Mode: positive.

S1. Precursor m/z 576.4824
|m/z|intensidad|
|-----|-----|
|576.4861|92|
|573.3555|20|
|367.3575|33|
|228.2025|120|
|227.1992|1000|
Composition C32H66NO7+; not identified further. Another ion of the same compound would help confirm this. Estimated probability 0.90. tR 9.2 min.
Fragment ions: 227.1992 C14H27O2+; 576.4861 C32H66NO7+ precursor

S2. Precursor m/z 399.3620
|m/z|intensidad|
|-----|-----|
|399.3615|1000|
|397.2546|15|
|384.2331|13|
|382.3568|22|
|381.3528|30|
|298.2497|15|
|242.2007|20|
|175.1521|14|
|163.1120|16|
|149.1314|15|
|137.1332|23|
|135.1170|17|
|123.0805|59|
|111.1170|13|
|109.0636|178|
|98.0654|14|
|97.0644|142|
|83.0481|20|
Composition C28H47O+; not identified further. Estimated probability 0.99. tR 9.6 min.
Fragment ions: 83.0481 C5H7O+; 97.0644 C6H9O+; 109.0636 C7H9O+; 111.1170 C8H15+; 123.0805 C8H11O+; 135.1170 C10H15+; 149.1314 C11H17+; 163.1120 C11H15O+; 242.2007 C18H26+•; 382.3568 C28H46+•; 399.3615 C28H47O+ precursor

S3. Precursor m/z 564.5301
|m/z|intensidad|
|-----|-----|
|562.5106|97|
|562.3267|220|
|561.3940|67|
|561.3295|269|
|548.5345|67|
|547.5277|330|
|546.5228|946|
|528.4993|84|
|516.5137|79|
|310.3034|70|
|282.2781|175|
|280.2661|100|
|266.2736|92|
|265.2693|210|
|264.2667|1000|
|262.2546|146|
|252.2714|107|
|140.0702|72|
Likely formula C36H69NO3 ([M+H]+, ion C36H70NO3+). Estimated probability 0.95. tR 10.0 min.
Fragment ions: 140.0702 C7H10NO2+; 264.2667 C18H34N+; 282.2781 C18H36NO+; 516.5137 C35H66NO+ (CH4O2 lost); 546.5228 C36H68NO2+ (H2O lost)

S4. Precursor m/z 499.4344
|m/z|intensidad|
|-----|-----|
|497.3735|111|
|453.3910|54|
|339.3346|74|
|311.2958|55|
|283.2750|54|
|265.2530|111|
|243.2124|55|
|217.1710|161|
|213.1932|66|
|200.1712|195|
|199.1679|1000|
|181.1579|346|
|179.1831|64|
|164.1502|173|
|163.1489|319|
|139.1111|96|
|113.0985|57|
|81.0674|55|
Composition C30H59O5+; not identified further. Estimated probability 0.97. tR 8.4 min.
Fragment ions: 139.1111 C9H15O+; 181.1579 C12H21O+; 199.1679 C12H23O2+; 265.2530 C18H33O+; 453.3910 C28H53O4+ (C2H6O lost)

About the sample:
Sample origin: Homo sapiens
Acquired on: maXis
Study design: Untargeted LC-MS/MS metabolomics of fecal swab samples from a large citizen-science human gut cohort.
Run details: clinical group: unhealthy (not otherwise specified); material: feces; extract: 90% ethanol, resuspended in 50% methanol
Data set: AmericanGut3K dataset
Tags: Fecal
